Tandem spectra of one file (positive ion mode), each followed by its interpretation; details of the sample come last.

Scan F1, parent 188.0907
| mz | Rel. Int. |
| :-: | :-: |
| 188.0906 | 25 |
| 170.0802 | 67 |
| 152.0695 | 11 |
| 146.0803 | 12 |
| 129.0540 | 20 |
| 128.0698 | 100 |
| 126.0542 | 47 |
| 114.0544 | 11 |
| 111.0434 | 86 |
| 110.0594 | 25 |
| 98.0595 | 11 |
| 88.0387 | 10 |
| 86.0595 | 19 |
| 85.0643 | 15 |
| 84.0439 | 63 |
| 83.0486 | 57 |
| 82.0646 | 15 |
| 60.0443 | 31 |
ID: Composition C8H14NO4+; not identified further. Possibly formed in the source. Eluted at 106 s.
Annotated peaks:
  60.0443 = C2H6NO+
  82.0646 = C5H8N+
  83.0486 = C5H7O+
  84.0439 = C4H6NO+
  85.0643 = C5H9O+
  86.0595 = C4H8NO+
  88.0387 = C3H6NO2+
  98.0595 = C5H8NO+ (loss of C3H6O3)
  110.0594 = C6H8NO+ (loss of C2H6O3)
  111.0434 = C6H7O2+ (loss of C2H7NO2)
  114.0544 = C5H8NO2+ (loss of C3H6O2)
  126.0542 = C6H8NO2+ (loss of C2H6O2)
  128.0698 = C6H10NO2+ (loss of C2H4O2)
  129.0540 = C6H9O3+ (loss of C2H5NO)
  146.0803 = C6H12NO3+ (loss of C2H2O)
  152.0695 = C8H10NO2+ (loss of 2 H2O)
  170.0802 = C8H12NO3+ (loss of H2O)
  188.0906 = C8H14NO4+ precursor

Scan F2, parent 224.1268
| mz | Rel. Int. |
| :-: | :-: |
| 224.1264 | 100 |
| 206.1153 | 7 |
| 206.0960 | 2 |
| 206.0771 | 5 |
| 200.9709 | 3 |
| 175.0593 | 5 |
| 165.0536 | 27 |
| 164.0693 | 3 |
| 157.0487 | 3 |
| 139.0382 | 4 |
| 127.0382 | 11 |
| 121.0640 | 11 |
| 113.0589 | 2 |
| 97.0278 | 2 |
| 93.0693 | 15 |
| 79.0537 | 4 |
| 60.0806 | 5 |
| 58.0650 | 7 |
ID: Composition C12H18NO3+; not identified further. Eluted at 102 s.
Annotated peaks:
  58.0650 = C3H8N+
  60.0806 = C3H10N+
  79.0537 = C6H7+
  93.0693 = C7H9+
  97.0278 = C5H5O2+
  113.0589 = C6H9O2+
  121.0640 = C8H9O+
  127.0382 = C6H7O3+ (loss of C6H11N)
  139.0382 = C7H7O3+ (loss of C5H11N)
  164.0693 = C9H10NO2+ (loss of C3H8O)
  165.0536 = C9H9O3+ (loss of C3H9N)
  206.1153 = C12H16NO2+ (loss of H2O)
  224.1264 = C12H18NO3+ precursor

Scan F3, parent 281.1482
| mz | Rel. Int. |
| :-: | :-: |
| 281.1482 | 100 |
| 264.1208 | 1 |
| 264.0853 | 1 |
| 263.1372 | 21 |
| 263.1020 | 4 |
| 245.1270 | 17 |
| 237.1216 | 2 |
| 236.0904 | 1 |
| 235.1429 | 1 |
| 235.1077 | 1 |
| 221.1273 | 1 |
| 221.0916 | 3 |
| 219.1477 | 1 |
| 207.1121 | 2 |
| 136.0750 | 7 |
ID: Composition C14H21N2O4+; not identified further. Eluted at 120 s.
Annotated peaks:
  136.0750 = C8H10NO+
  207.1121 = C11H15N2O2+ (loss of C3H6O2)
  219.1477 = C13H19N2O+ (loss of CH2O3)
  221.0916 = C11H13N2O3+ (loss of C3H8O)
  221.1273 = C12H17N2O2+ (loss of C2H4O2)
  235.1429 = C13H19N2O2+ (loss of CH2O2)
  236.0904 = C12H14NO4+ (loss of C2H7N)
  237.1216 = C12H17N2O3+ (loss of C2H4O)
  245.1270 = C14H17N2O2+ (loss of 2 H2O)
  263.1372 = C14H19N2O3+ (loss of H2O)
  264.1208 = C14H18NO4+ (loss of NH3)
  281.1482 = C14H21N2O4+ precursor

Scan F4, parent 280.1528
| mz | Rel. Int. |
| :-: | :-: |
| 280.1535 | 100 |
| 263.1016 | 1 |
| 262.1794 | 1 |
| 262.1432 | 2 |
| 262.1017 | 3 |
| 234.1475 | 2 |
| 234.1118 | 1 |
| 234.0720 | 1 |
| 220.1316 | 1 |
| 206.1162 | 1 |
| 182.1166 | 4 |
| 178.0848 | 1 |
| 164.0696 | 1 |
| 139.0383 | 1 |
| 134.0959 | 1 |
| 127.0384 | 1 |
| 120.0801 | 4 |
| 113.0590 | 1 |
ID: Composition C15H22NO4+; not identified further. Eluted at 108 s.
Annotated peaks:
  113.0590 = C6H9O2+
  120.0801 = C8H10N+
  127.0384 = C6H7O3+
  134.0959 = C9H12N+
  139.0383 = C7H7O3+
  164.0696 = C9H10NO2+
  178.0848 = C10H12NO2+
  182.1166 = C10H16NO2+ (loss of C5H6O2)
  206.1162 = C12H16NO2+ (loss of C3H6O2)
  220.1316 = C13H18NO2+ (loss of C2H4O2)
  234.1118 = C13H16NO3+ (loss of C2H6O)
  234.1475 = C14H20NO2+ (loss of CH2O2)
  262.1432 = C15H20NO3+ (loss of H2O)
  280.1535 = C15H22NO4+ precursor

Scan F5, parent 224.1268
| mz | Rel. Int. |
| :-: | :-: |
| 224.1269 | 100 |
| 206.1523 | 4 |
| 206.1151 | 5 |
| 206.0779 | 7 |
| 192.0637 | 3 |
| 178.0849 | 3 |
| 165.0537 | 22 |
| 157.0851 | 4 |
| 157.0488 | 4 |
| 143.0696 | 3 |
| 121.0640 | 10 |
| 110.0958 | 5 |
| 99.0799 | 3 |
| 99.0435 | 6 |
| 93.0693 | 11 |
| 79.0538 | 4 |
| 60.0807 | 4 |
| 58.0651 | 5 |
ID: Composition C12H18NO3+; not identified further. Eluted at 116 s.
Annotated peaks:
  58.0651 = C3H8N+
  60.0807 = C3H10N+
  79.0538 = C6H7+
  93.0693 = C7H9+
  99.0435 = C5H7O2+
  99.0799 = C6H11O+
  110.0958 = C7H12N+
  121.0640 = C8H9O+
  143.0696 = C7H11O3+ (loss of C5H7N)
  157.0851 = C8H13O3+ (loss of C4H5N)
  165.0537 = C9H9O3+ (loss of C3H9N)
  178.0849 = C10H12NO2+ (loss of C2H6O)
  224.1269 = C12H18NO3+ precursor

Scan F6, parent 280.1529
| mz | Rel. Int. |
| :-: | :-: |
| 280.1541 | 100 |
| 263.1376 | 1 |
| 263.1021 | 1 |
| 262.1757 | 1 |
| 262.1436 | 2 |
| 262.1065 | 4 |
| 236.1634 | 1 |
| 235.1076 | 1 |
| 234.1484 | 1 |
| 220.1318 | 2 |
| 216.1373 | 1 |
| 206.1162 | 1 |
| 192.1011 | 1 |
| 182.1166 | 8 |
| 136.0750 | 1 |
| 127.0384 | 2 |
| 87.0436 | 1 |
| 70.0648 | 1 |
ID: Composition C15H22NO4+; not identified further. Eluted at 114 s.
Annotated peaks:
  70.0648 = C4H8N+
  87.0436 = C4H7O2+
  127.0384 = C6H7O3+
  136.0750 = C8H10NO+
  182.1166 = C10H16NO2+ (loss of C5H6O2)
  192.1011 = C11H14NO2+ (loss of C4H8O2)
  206.1162 = C12H16NO2+ (loss of C3H6O2)
  216.1373 = C14H18NO+ (loss of CH2O2 + H2O)
  220.1318 = C13H18NO2+ (loss of C2H4O2)
  234.1484 = C14H20NO2+ (loss of CH2O2)
  236.1634 = C14H22NO2+ (loss of CO2)
  280.1541 = C15H22NO4+ precursor

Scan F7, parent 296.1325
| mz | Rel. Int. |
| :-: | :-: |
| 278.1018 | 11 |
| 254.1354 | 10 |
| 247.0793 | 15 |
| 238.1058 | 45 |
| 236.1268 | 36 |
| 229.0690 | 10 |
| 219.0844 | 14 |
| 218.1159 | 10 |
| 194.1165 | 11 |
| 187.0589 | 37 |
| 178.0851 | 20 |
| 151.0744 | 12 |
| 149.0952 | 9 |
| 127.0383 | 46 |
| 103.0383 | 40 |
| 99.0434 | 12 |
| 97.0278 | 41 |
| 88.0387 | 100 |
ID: Composition C11H22NO8+; not identified further. Eluted at 118 s.
Annotated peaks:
  97.0278 = C5H5O2+
  99.0434 = C5H7O2+
  103.0383 = C4H7O3+
  127.0383 = C6H7O3+
  149.0952 = C10H13O+
  151.0744 = C9H11O2+
  178.0851 = C10H12NO2+
  187.0589 = C8H11O5+
  219.0844 = C9H15O6+ (loss of C2H7NO2)
  229.0690 = C10H13O6+ (loss of CH9NO2)
  247.0793 = C10H15O7+ (loss of CH7NO)

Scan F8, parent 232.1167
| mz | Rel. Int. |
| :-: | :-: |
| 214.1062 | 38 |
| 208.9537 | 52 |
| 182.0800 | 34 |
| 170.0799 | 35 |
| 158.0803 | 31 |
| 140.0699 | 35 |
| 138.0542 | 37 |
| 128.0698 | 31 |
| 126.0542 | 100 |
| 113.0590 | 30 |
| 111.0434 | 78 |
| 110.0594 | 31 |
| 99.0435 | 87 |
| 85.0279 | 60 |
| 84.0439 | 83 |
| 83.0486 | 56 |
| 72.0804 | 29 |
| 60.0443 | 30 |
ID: Composition C10H18NO5+; not identified further. Eluted at 110 s.
Annotated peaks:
  60.0443 = C2H6NO+
  72.0804 = C4H10N+
  83.0486 = C5H7O+
  84.0439 = C4H6NO+
  85.0279 = C4H5O2+
  99.0435 = C5H7O2+
  110.0594 = C6H8NO+
  111.0434 = C6H7O2+
  113.0590 = C6H9O2+
  126.0542 = C6H8NO2+
  128.0698 = C6H10NO2+
  138.0542 = C7H8NO2+ (loss of C3H10O3)
  140.0699 = C7H10NO2+ (loss of C3H8O3)
  158.0803 = C7H12NO3+ (loss of C3H6O2)
  170.0799 = C8H12NO3+ (loss of C2H6O2)
  182.0800 = C9H12NO3+ (loss of CH6O2)
  214.1062 = C10H16NO4+ (loss of H2O)

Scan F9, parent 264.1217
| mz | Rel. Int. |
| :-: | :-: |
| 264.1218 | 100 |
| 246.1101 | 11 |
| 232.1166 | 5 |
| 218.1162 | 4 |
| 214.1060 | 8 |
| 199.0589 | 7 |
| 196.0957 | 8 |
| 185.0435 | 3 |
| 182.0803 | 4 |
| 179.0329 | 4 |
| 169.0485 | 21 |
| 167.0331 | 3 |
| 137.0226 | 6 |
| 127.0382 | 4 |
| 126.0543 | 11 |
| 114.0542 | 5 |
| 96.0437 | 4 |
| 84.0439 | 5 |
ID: Composition C14H18NO4+; not identified further. Eluted at 116 s.
Annotated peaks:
  84.0439 = C4H6NO+
  96.0437 = C5H6NO+
  114.0542 = C5H8NO2+
  126.0543 = C6H8NO2+
  127.0382 = C6H7O3+
  137.0226 = C7H5O3+
  167.0331 = C8H7O4+ (loss of C6H11N)
  169.0485 = C8H9O4+ (loss of C6H9N)
  179.0329 = C9H7O4+ (loss of C5H11N)
  182.0803 = C9H12NO3+ (loss of C5H6O)
  196.0957 = C10H14NO3+ (loss of C4H4O)
  214.1060 = C10H16NO4+ (loss of C4H2)
  218.1162 = C13H16NO2+ (loss of CH2O2)
  246.1101 = C14H16NO3+ (loss of H2O)
  264.1218 = C14H18NO4+ precursor

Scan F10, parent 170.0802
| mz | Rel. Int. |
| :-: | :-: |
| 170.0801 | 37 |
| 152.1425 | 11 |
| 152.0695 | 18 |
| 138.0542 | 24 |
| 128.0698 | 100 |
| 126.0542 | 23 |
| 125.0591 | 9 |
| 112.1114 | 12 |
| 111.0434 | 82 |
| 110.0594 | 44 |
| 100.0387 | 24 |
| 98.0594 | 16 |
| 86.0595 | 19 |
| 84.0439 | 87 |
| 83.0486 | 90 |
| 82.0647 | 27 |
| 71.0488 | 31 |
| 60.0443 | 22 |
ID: Composition C8H12NO3+; not identified further. Possibly formed in the source. Eluted at 107 s.
Annotated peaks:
  60.0443 = C2H6NO+
  71.0488 = C4H7O+ (loss of C4H5NO2)
  82.0647 = C5H8N+ (loss of C3H4O3)
  83.0486 = C5H7O+ (loss of C3H5NO2)
  84.0439 = C4H6NO+ (loss of C4H6O2)
  86.0595 = C4H8NO+ (loss of C4H4O2)
  98.0594 = C5H8NO+ (loss of C3H4O2)
  100.0387 = C4H6NO2+ (loss of C4H6O)
  110.0594 = C6H8NO+ (loss of C2H4O2)
  111.0434 = C6H7O2+ (loss of C2H5NO)
  125.0591 = C7H9O2+ (loss of CH3NO)
  126.0542 = C6H8NO2+ (loss of C2H4O)
  128.0698 = C6H10NO2+ (loss of C2H2O)
  138.0542 = C7H8NO2+ (loss of CH4O)
  152.0695 = C8H10NO2+ (loss of H2O)
  170.0801 = C8H12NO3+ precursor

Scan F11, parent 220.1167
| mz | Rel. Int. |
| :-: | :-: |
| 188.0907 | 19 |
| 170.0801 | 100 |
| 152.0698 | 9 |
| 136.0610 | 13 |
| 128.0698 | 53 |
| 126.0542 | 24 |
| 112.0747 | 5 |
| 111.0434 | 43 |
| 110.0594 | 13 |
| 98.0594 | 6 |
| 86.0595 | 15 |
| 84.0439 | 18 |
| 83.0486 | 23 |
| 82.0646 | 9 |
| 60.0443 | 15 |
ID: Composition C9H18NO5+; not identified further. Likely class: Organooxygen compounds. Eluted at 113 s.
Annotated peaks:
  60.0443 = C2H6NO+
  82.0646 = C5H8N+
  83.0486 = C5H7O+
  84.0439 = C4H6NO+
  86.0595 = C4H8NO+
  98.0594 = C5H8NO+
  110.0594 = C6H8NO+
  111.0434 = C6H7O2+
  112.0747 = C6H10NO+
  126.0542 = C6H8NO2+ (loss of C3H10O3)
  128.0698 = C6H10NO2+ (loss of C3H8O3)
  152.0698 = C8H10NO2+ (loss of CH8O3)
  170.0801 = C8H12NO3+ (loss of CH6O2)
  188.0907 = C8H14NO4+ (loss of CH4O)

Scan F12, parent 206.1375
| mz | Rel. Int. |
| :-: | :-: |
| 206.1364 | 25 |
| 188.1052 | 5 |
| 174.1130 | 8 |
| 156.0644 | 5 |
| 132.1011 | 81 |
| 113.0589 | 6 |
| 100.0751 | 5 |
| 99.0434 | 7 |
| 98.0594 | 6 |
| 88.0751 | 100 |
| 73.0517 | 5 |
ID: Composition C9H20NO4+; not identified further. Eluted at 102 s.
Annotated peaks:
  88.0751 = C4H10NO+
  98.0594 = C5H8NO+
  99.0434 = C5H7O2+
  100.0751 = C5H10NO+
  113.0589 = C6H9O2+ (loss of C3H11NO2)
  132.1011 = C6H14NO2+ (loss of C3H6O2)
  206.1364 = C9H20NO4+ precursor

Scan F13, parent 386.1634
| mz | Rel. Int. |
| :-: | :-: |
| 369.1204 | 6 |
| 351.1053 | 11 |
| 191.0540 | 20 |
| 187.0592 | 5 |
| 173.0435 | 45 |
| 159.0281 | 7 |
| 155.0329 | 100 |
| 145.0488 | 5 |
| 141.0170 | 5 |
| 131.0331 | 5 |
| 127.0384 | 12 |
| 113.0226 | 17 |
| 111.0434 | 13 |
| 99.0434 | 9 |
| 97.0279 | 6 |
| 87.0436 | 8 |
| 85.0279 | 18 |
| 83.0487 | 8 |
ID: Ion C14H28NO11+, likely [M+NH4]+ of C14H24O11; structure open. Eluted at 110 s.
Annotated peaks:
  83.0487 = C5H7O+
  85.0279 = C4H5O2+
  87.0436 = C4H7O2+
  97.0279 = C5H5O2+
  99.0434 = C5H7O2+
  111.0434 = C6H7O2+
  113.0226 = C5H5O3+
  127.0384 = C6H7O3+
  131.0331 = C5H7O4+
  141.0170 = C6H5O4+
  145.0488 = C6H9O4+
  155.0329 = C7H7O4+
  159.0281 = C6H7O5+
  173.0435 = C7H9O5+
  187.0592 = C8H11O5+
  191.0540 = C7H11O6+

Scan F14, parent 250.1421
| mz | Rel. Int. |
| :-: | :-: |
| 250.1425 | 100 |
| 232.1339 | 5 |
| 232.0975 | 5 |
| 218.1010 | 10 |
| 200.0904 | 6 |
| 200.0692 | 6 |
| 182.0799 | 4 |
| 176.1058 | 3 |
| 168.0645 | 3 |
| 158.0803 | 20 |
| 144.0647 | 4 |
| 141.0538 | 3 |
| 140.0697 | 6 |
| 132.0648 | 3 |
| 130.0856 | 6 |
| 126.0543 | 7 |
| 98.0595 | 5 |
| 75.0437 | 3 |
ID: Composition C14H20NO3+; not identified further. Eluted at 110 s.
Annotated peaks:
  75.0437 = C3H7O2+
  98.0595 = C5H8NO+
  126.0543 = C6H8NO2+
  130.0856 = C6H12NO2+
  132.0648 = C5H10NO3+
  140.0697 = C7H10NO2+
  141.0538 = C7H9O3+
  144.0647 = C6H10NO3+
  158.0803 = C7H12NO3+ (loss of C7H8)
  168.0645 = C8H10NO3+ (loss of C6H10)
  176.1058 = C11H14NO+ (loss of C3H6O2)
  182.0799 = C9H12NO3+ (loss of C5H8)
  250.1425 = C14H20NO3+ precursor

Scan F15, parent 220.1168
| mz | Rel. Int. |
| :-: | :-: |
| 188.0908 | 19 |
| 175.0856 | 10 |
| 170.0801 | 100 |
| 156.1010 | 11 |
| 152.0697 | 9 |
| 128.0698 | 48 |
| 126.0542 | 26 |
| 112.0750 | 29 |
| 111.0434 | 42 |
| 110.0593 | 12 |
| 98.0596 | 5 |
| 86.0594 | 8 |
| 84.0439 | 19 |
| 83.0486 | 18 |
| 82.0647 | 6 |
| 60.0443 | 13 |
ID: Composition C9H18NO5+; not identified further. Likely class: Organooxygen compounds. Eluted at 107 s.
Annotated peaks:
  60.0443 = C2H6NO+
  82.0647 = C5H8N+
  83.0486 = C5H7O+
  84.0439 = C4H6NO+
  86.0594 = C4H8NO+
  98.0596 = C5H8NO+
  110.0593 = C6H8NO+
  111.0434 = C6H7O2+
  112.0750 = C6H10NO+
  126.0542 = C6H8NO2+ (loss of C3H10O3)
  128.0698 = C6H10NO2+ (loss of C3H8O3)
  152.0697 = C8H10NO2+ (loss of CH8O3)
  156.1010 = C8H14NO2+ (loss of CH2O2 + H2O)
  170.0801 = C8H12NO3+ (loss of CH6O2)
  188.0908 = C8H14NO4+ (loss of CH4O)

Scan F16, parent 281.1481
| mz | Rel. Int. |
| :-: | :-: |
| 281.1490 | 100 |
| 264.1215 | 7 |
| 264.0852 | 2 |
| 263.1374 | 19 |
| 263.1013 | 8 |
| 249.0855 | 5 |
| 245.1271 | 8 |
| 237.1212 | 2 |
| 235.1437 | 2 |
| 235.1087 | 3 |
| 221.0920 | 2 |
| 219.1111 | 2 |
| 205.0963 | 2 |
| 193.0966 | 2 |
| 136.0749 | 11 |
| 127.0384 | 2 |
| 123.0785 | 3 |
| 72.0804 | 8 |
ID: Composition C14H21N2O4+; not identified further. Eluted at 114 s.
Annotated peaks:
  72.0804 = C4H10N+
  127.0384 = C6H7O3+
  136.0749 = C8H10NO+
  193.0966 = C10H13N2O2+ (loss of C4H8O2)
  205.0963 = C11H13N2O2+ (loss of C3H8O2)
  219.1111 = C12H15N2O2+ (loss of C2H6O2)
  237.1212 = C12H17N2O3+ (loss of C2H4O)
  245.1271 = C14H17N2O2+ (loss of 2 H2O)
  263.1374 = C14H19N2O3+ (loss of H2O)
  264.1215 = C14H18NO4+ (loss of NH3)
  281.1490 = C14H21N2O4+ precursor

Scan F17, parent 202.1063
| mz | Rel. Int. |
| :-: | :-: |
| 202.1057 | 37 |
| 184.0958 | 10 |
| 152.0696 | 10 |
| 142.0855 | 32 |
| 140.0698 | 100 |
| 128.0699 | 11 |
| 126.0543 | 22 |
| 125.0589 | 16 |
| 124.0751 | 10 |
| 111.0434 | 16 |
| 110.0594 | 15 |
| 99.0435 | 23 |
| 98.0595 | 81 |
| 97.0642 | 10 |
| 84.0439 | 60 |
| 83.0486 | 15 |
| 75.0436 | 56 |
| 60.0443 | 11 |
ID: Composition C9H16NO4+; not identified further. Eluted at 108 s.
Annotated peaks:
  60.0443 = C2H6NO+
  75.0436 = C3H7O2+
  83.0486 = C5H7O+
  84.0439 = C4H6NO+
  97.0642 = C6H9O+
  98.0595 = C5H8NO+
  99.0435 = C5H7O2+
  110.0594 = C6H8NO+ (loss of C3H8O3)
  111.0434 = C6H7O2+ (loss of C3H9NO2)
  124.0751 = C7H10NO+ (loss of C2H6O3)
  125.0589 = C7H9O2+ (loss of C2H7NO2)
  126.0543 = C6H8NO2+ (loss of C3H8O2)
  128.0699 = C6H10NO2+ (loss of C3H6O2)
  140.0698 = C7H10NO2+ (loss of C2H6O2)
  142.0855 = C7H12NO2+ (loss of C2H4O2)
  152.0696 = C8H10NO2+ (loss of CH6O2)
  184.0958 = C9H14NO3+ (loss of H2O)
  202.1057 = C9H16NO4+ precursor

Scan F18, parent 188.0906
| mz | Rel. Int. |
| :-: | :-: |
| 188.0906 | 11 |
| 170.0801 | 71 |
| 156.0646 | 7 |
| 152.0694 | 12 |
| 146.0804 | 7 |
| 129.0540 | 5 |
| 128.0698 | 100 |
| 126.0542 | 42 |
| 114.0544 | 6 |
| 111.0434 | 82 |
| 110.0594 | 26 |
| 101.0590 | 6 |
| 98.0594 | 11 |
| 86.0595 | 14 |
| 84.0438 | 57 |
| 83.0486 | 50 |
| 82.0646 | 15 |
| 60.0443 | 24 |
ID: Composition C8H14NO4+; not identified further. Likely class: Organooxygen compounds. Possibly formed in the source. Eluted at 112 s.
Annotated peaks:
  60.0443 = C2H6NO+
  82.0646 = C5H8N+
  83.0486 = C5H7O+
  84.0438 = C4H6NO+
  86.0595 = C4H8NO+
  98.0594 = C5H8NO+ (loss of C3H6O3)
  101.0590 = C5H9O2+ (loss of C3H5NO2)
  110.0594 = C6H8NO+ (loss of C2H6O3)
  111.0434 = C6H7O2+ (loss of C2H7NO2)
  114.0544 = C5H8NO2+ (loss of C3H6O2)
  126.0542 = C6H8NO2+ (loss of C2H6O2)
  128.0698 = C6H10NO2+ (loss of C2H4O2)
  129.0540 = C6H9O3+ (loss of C2H5NO)
  146.0804 = C6H12NO3+ (loss of C2H2O)
  152.0694 = C8H10NO2+ (loss of 2 H2O)
  156.0646 = C7H10NO3+ (loss of CH4O)
  170.0801 = C8H12NO3+ (loss of H2O)
  188.0906 = C8H14NO4+ precursor

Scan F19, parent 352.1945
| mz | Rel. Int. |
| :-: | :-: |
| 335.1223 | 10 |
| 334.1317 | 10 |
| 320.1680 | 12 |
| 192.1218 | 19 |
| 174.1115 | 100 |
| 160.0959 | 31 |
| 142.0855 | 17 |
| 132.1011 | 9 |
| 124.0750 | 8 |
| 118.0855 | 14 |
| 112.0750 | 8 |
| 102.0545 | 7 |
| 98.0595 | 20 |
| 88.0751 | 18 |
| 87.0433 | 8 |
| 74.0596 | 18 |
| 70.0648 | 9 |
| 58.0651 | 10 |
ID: Ion C15H30NO8+, likely [M+H]+ of C15H29NO8; structure open. Likely class: Organooxygen compounds. Eluted at 119 s.
Annotated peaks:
  58.0651 = C3H8N+
  70.0648 = C4H8N+
  74.0596 = C3H8NO+
  87.0433 = C4H7O2+
  88.0751 = C4H10NO+
  98.0595 = C5H8NO+
  102.0545 = C4H8NO2+
  112.0750 = C6H10NO+
  118.0855 = C5H12NO2+
  124.0750 = C7H10NO+
  132.1011 = C6H14NO2+
  142.0855 = C7H12NO2+
  160.0959 = C7H14NO3+
  174.1115 = C8H16NO3+
  192.1218 = C8H18NO4+
  320.1680 = C14H26NO7+ (loss of CH4O)

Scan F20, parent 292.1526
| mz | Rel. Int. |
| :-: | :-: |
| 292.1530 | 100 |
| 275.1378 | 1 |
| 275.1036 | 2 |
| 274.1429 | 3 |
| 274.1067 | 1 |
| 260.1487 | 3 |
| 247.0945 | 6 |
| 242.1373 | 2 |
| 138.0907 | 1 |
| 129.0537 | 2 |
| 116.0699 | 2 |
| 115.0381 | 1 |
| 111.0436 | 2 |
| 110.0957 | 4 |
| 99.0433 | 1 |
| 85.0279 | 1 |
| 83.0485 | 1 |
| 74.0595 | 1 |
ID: Best ion formula, uncertain: C16H22NO4+. Eluted at 119 s.
Annotated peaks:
  74.0595 = C3H8NO+
  83.0485 = C5H7O+
  85.0279 = C4H5O2+
  99.0433 = C5H7O2+
  110.0957 = C7H12N+
  111.0436 = C6H7O2+
  115.0381 = C5H7O3+
  116.0699 = C5H10NO2+
  129.0537 = C6H9O3+
  138.0907 = C8H12NO+
  242.1373 = C12H20NO4+ (loss of C4H2)
  247.0945 = C14H15O4+ (loss of C2H7N)
  274.1429 = C16H20NO3+ (loss of H2O)
  292.1530 = C16H22NO4+ precursor

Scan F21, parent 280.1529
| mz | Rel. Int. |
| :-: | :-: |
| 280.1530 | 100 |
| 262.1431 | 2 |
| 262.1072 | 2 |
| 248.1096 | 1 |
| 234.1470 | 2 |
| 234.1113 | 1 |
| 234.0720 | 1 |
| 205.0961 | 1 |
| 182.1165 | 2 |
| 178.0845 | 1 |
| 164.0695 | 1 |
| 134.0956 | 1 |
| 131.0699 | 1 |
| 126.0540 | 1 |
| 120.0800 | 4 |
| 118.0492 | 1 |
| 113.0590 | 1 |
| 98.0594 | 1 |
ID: Composition C15H22NO4+; not identified further. Eluted at 102 s.
Annotated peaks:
  98.0594 = C5H8NO+
  113.0590 = C6H9O2+
  118.0492 = C4H8NO3+
  120.0800 = C8H10N+
  126.0540 = C6H8NO2+
  131.0699 = C6H11O3+
  134.0956 = C9H12N+
  164.0695 = C9H10NO2+
  178.0845 = C10H12NO2+
  182.1165 = C10H16NO2+ (loss of C5H6O2)
  234.1113 = C13H16NO3+ (loss of C2H6O)
  234.1470 = C14H20NO2+ (loss of CH2O2)
  262.1431 = C15H20NO3+ (loss of H2O)
  280.1530 = C15H22NO4+ precursor

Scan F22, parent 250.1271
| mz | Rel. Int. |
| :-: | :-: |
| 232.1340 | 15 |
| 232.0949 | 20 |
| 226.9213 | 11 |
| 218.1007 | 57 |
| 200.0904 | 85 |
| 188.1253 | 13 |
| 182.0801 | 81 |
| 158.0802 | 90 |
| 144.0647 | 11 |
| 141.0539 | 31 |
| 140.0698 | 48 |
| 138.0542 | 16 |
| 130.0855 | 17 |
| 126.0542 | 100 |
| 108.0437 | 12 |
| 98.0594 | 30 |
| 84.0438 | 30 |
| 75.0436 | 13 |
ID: Ion C10H20NO6+, likely [M+H]+ of C10H19NO6; structure open. Eluted at 100 s.
Annotated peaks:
  75.0436 = C3H7O2+
  84.0438 = C4H6NO+
  98.0594 = C5H8NO+
  108.0437 = C6H6NO+
  126.0542 = C6H8NO2+
  130.0855 = C6H12NO2+
  138.0542 = C7H8NO2+
  140.0698 = C7H10NO2+
  141.0539 = C7H9O3+
  144.0647 = C6H10NO3+
  158.0802 = C7H12NO3+ (loss of C3H8O3)
  182.0801 = C9H12NO3+ (loss of CH8O3)
  200.0904 = C9H14NO4+ (loss of CH6O2)
  218.1007 = C9H16NO5+ (loss of CH4O)

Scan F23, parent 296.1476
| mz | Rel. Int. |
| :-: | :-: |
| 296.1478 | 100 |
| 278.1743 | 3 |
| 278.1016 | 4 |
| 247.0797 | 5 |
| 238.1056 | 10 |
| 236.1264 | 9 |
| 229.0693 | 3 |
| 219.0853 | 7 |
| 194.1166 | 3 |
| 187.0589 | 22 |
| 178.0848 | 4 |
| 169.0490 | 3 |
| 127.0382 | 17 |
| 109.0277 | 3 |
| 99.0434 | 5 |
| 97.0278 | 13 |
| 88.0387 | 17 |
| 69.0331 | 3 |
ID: Composition C15H22NO5+; not identified further. Eluted at 112 s.
Annotated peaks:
  69.0331 = C4H5O+
  88.0387 = C3H6NO2+
  97.0278 = C5H5O2+
  99.0434 = C5H7O2+
  109.0277 = C6H5O2+
  127.0382 = C6H7O3+
  169.0490 = C8H9O4+
  178.0848 = C10H12NO2+
  187.0589 = C8H11O5+
  194.1166 = C11H16NO2+
  236.1264 = C13H18NO3+ (loss of C2H4O2)
  238.1056 = C12H16NO4+ (loss of C3H6O)
  296.1478 = C15H22NO5+ precursor

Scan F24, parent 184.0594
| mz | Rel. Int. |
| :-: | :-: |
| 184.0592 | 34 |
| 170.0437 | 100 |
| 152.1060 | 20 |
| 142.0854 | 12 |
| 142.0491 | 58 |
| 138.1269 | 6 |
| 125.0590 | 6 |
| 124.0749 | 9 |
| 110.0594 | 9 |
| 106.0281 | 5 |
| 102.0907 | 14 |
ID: Ion C8H10NO4+, likely [M+H]+ of C8H9NO4; structure open. Likely class: Pyridines and derivatives. Eluted at 115 s.
Possible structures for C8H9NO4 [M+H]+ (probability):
  methyl 5-(dihydroxymethyl)pyridine-2-carboxylate, COC(=O)c1ccc(C(O)O)cn1 (16%)
  none of these (84%)
Annotated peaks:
  106.0281 = C6H4NO+ (loss of C2H6O3)
  110.0594 = C6H8NO+ (loss of C2H2O3)
  125.0590 = C7H9O2+ (loss of CHNO2)
  142.0491 = C6H8NO3+ (loss of C2H2O)
  170.0437 = C7H8NO4+ (loss of CH2)
  184.0592 = C8H10NO4+ precursor

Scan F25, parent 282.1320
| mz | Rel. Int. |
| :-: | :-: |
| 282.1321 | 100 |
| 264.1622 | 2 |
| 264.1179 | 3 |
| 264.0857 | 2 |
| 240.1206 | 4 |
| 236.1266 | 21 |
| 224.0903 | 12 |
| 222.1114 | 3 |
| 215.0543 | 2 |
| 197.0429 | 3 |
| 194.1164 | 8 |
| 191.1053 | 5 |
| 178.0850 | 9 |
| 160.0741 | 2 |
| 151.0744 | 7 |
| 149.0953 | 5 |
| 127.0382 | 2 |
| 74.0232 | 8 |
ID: Ion C14H20NO5+, likely [M+H]+ of C14H19NO5; structure open. Eluted at 114 s.
Possible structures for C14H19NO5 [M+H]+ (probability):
  CC(=O)C=CC=C(C)C1CNC(C(=O)O)C1CC(=O)O (in silico) (22%)
  none of these (78%)
Annotated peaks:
  74.0232 = C2H4NO2+
  127.0382 = C6H7O3+
  149.0953 = C10H13O+
  151.0744 = C9H11O2+
  160.0741 = C10H10NO+
  178.0850 = C10H12NO2+
  191.1053 = C12H15O2+ (loss of C2H5NO3)
  194.1164 = C11H16NO2+ (loss of C3H4O3)
  197.0429 = C9H9O5+ (loss of C5H11N)
  222.1114 = C12H16NO3+ (loss of C2H4O2)
  224.0903 = C11H14NO4+ (loss of C3H6O)
  236.1266 = C13H18NO3+ (loss of CH2O2)
  240.1206 = C12H18NO4+ (loss of C2H2O)
  282.1321 = C14H20NO5+ precursor

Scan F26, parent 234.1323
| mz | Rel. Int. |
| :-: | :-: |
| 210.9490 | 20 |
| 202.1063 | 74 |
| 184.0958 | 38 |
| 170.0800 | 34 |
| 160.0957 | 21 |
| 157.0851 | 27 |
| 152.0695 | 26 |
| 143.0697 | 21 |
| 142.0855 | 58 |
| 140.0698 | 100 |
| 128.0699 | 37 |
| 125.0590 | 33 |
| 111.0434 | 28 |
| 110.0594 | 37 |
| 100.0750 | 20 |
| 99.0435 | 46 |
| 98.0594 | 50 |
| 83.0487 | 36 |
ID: Composition C10H20NO5+; not identified further. Eluted at 112 s.
Annotated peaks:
  83.0487 = C5H7O+
  98.0594 = C5H8NO+
  99.0435 = C5H7O2+
  100.0750 = C5H10NO+
  110.0594 = C6H8NO+
  111.0434 = C6H7O2+
  125.0590 = C7H9O2+
  128.0699 = C6H10NO2+
  140.0698 = C7H10NO2+ (loss of C3H10O3)
  142.0855 = C7H12NO2+ (loss of C3H8O3)
  143.0697 = C7H11O3+ (loss of C3H9NO2)
  152.0695 = C8H10NO2+ (loss of C2H10O3)
  157.0851 = C8H13O3+ (loss of C2H7NO2)
  160.0957 = C7H14NO3+ (loss of C3H6O2)
  170.0800 = C8H12NO3+ (loss of C2H8O2)
  184.0958 = C9H14NO3+ (loss of CH6O2)
  202.1063 = C9H16NO4+ (loss of CH4O)

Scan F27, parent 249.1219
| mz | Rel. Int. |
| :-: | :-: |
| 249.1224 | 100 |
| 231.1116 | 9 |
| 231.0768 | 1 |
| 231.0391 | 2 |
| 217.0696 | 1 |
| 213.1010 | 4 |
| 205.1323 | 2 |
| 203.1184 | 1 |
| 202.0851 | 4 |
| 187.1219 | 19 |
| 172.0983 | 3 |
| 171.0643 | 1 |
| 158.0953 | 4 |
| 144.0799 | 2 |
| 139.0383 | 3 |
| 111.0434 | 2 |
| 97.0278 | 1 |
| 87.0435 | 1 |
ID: Composition C13H17N2O3+; not identified further. Eluted at 101 s.
Annotated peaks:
  87.0435 = C4H7O2+
  97.0278 = C5H5O2+
  111.0434 = C6H7O2+
  139.0383 = C7H7O3+
  144.0799 = C10H10N+
  158.0953 = C11H12N+ (loss of C2H5NO3)
  172.0983 = C11H12N2+•
  187.1219 = C12H15N2+ (loss of CH2O3)
  202.0851 = C12H12NO2+ (loss of CH5NO)
  205.1323 = C12H17N2O+ (loss of CO2)
  213.1010 = C13H13N2O+ (loss of 2 H2O)
  231.1116 = C13H15N2O2+ (loss of H2O)
  249.1224 = C13H17N2O3+ precursor

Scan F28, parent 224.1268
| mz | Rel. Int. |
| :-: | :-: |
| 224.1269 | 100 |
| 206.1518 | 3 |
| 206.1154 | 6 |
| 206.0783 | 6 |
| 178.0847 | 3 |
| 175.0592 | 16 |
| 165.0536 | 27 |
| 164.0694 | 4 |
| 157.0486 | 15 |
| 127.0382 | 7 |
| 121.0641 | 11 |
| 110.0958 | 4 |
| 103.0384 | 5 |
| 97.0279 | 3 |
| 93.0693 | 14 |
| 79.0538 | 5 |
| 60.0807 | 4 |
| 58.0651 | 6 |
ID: Composition C12H18NO3+; not identified further. Eluted at 109 s.
Annotated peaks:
  58.0651 = C3H8N+
  60.0807 = C3H10N+
  79.0538 = C6H7+
  93.0693 = C7H9+
  97.0279 = C5H5O2+
  103.0384 = C4H7O3+
  110.0958 = C7H12N+
  121.0641 = C8H9O+
  127.0382 = C6H7O3+ (loss of C6H11N)
  164.0694 = C9H10NO2+ (loss of C3H8O)
  165.0536 = C9H9O3+ (loss of C3H9N)
  178.0847 = C10H12NO2+ (loss of C2H6O)
  206.1154 = C12H16NO2+ (loss of H2O)
  224.1269 = C12H18NO3+ precursor

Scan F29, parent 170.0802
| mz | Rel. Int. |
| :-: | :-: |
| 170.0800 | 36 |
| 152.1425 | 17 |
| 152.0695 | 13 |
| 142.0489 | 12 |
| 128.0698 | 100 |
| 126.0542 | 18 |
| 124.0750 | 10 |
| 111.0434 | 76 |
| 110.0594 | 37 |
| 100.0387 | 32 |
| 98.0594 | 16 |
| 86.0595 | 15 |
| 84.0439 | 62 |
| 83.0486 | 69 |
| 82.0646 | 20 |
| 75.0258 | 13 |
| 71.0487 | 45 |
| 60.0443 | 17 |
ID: Composition C8H12NO3+; not identified further. Possibly formed in the source. Eluted at 113 s.
Annotated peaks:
  60.0443 = C2H6NO+
  71.0487 = C4H7O+ (loss of C4H5NO2)
  82.0646 = C5H8N+ (loss of C3H4O3)
  83.0486 = C5H7O+ (loss of C3H5NO2)
  84.0439 = C4H6NO+ (loss of C4H6O2)
  86.0595 = C4H8NO+ (loss of C4H4O2)
  98.0594 = C5H8NO+ (loss of C3H4O2)
  100.0387 = C4H6NO2+ (loss of C4H6O)
  110.0594 = C6H8NO+ (loss of C2H4O2)
  111.0434 = C6H7O2+ (loss of C2H5NO)
  124.0750 = C7H10NO+ (loss of CH2O2)
  126.0542 = C6H8NO2+ (loss of C2H4O)
  128.0698 = C6H10NO2+ (loss of C2H2O)
  142.0489 = C6H8NO3+ (loss of C2H4)
  152.0695 = C8H10NO2+ (loss of H2O)
  170.0800 = C8H12NO3+ precursor

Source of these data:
Listed for the study as a whole: environmental samples, Synechococcus
Acquired on: Q Exactive Plus
Preparation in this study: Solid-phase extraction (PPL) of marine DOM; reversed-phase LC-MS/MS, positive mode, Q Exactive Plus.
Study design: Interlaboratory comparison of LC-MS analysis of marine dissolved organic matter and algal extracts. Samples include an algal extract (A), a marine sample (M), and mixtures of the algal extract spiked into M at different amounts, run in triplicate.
Run details: method: positive mode MS2, Q Exactive Plus; material: marine dissolved organic matter
Study: DOM Inter-Laboratory-LCMS-2021-Lab030
